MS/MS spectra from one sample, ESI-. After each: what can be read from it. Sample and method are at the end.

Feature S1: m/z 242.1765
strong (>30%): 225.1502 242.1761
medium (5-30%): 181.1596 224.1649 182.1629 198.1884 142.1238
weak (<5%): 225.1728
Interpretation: C13H24NO3-; most likely C13H25NO3 as [M-H]-. No structure assigned. Likely class: Fatty Acyls. It comes off at 288 s.
Possible structures for C13H25NO3 [M-H]- (probability): 13-amino-13-oxotridecanoic acid, NC(=O)CCCCCCCCCCCC(=O)O (in silico), p=17%; other, p=83%
Fragment ions: 242.1761: C13H24NO3- precursor; 225.1502: C13H21O3- loss of NH3; 224.1649: C13H22NO2- loss of H2O; 181.1596: C12H21O- loss of CH3NO2; 142.1238: C8H16NO-

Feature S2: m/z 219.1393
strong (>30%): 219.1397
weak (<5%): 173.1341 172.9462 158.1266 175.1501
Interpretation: Ion formula C14H19O2-; adduct and structure open. It comes off at 349 s.
Fragment ions: 219.1397: C14H19O2- precursor; 175.1501: C13H19- loss of CO2; 173.1341: C13H17- loss of CH2O2

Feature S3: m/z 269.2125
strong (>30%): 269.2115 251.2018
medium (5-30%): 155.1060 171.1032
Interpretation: Ion formula C16H29O3-; adduct and structure open. Likely class: Fatty Acyls. It comes off at 378 s.
Fragment ions: 269.2115: C16H29O3- precursor; 251.2018: C16H27O2- loss of H2O; 171.1032: C9H15O3- loss of C7H14

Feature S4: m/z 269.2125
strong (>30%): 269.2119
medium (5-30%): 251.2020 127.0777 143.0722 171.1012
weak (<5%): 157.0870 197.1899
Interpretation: Ion formula C16H29O3-; adduct and structure open. It comes off at 407 s.
Fragment ions: 269.2119: C16H29O3- precursor; 251.2020: C16H27O2- loss of H2O; 157.0870: C8H13O3-; 143.0722: C7H11O3-

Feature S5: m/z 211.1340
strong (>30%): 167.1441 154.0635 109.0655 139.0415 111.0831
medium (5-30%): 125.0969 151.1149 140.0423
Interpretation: Ion formula C12H19O3-; adduct and structure open. It comes off at 409 s.
Fragment ions: 167.1441: C11H19O- loss of CO2; 154.0635: C8H10O3-•; 125.0969: C8H13O- loss of C4H6O2; 109.0655: C7H9O-

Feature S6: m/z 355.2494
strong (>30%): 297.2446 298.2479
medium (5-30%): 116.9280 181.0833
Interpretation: Ion formula C20H35O5-; adduct and structure open. Likely class: Fatty Acyls. It comes off at 413 s.
Fragment ions: 297.2446: C18H33O3- loss of C2H2O2

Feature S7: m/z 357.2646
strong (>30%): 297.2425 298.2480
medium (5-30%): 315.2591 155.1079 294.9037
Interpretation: Ion formula C20H37O5-; adduct and structure open. It comes off at 417 s.
Fragment ions: 297.2425: C18H33O3- loss of C2H4O2; 155.1079: C9H15O2-

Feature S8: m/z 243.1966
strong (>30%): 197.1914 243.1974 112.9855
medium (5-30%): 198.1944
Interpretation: Ion formula C14H27O3-; adduct and structure open. It comes off at 430 s.
Fragment ions: 243.1974: C14H27O3- precursor; 197.1914: C13H25O- loss of CH2O2

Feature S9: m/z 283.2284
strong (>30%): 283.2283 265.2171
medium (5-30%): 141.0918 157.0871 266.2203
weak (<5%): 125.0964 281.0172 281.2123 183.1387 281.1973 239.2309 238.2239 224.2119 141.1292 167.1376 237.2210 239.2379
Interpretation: Ion formula C17H31O3-; adduct and structure open. Likely class: Fatty Acyls. It comes off at 433 s.
Fragment ions: 283.2283: C17H31O3- precursor; 265.2171: C17H29O2- loss of H2O; 239.2379: C16H31O- loss of CO2; 183.1387: C11H19O2-; 157.0871: C8H13O3-; 141.1292: C9H17O-; 141.0918: C8H13O2-; 125.0964: C8H13O-

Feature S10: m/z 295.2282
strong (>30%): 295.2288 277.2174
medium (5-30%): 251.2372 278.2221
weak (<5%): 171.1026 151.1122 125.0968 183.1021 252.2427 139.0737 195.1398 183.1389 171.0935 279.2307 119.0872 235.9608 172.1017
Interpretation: Ion formula C18H31O3-; adduct and structure open. Likely class: Fatty Acyls. It comes off at 435 s.
Fragment ions: 295.2288: C18H31O3- precursor; 277.2174: C18H29O2- loss of H2O; 251.2372: C17H31O- loss of CO2; 195.1398: C12H19O2-; 183.1389: C11H19O2-; 183.1021: C10H15O3-; 171.1026: C9H15O3-; 151.1122: C10H15O-; 125.0968: C8H13O-; 119.0872: C9H11-

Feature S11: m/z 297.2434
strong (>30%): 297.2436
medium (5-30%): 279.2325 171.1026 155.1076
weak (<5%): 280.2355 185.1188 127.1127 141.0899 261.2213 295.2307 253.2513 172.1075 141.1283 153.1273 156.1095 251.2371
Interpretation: Ion formula C18H33O3-; adduct and structure open. Likely class: Fatty Acyls. It comes off at 462 s.
Fragment ions: 297.2436: C18H33O3- precursor; 279.2325: C18H31O2- loss of H2O; 185.1188: C10H17O3-; 171.1026: C9H15O3-; 155.1076: C9H15O2-; 141.1283: C9H17O-; 127.1127: C8H15O-

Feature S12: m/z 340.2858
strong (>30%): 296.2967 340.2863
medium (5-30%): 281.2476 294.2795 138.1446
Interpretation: Ion formula C20H38NO3-; adduct and structure open. It comes off at 463 s.
Fragment ions: 340.2863: C20H38NO3- precursor; 296.2967: C19H38NO- loss of CO2; 294.2795: C19H36NO- loss of CH2O2; 281.2476: C18H33O2- loss of C2H5NO

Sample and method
Sample origin: Asparagopsis taxiformis
MS platform: Bruker timsTOF
Time: Spring
Sampling year: 2022
Material: gametophyte thalli
Sample metadata: month: 4; sample source: sample; chromatography: Reversed phase; Phenomenex Kinetex C18 (50 x 2.1mm,1.7um)
Dataset: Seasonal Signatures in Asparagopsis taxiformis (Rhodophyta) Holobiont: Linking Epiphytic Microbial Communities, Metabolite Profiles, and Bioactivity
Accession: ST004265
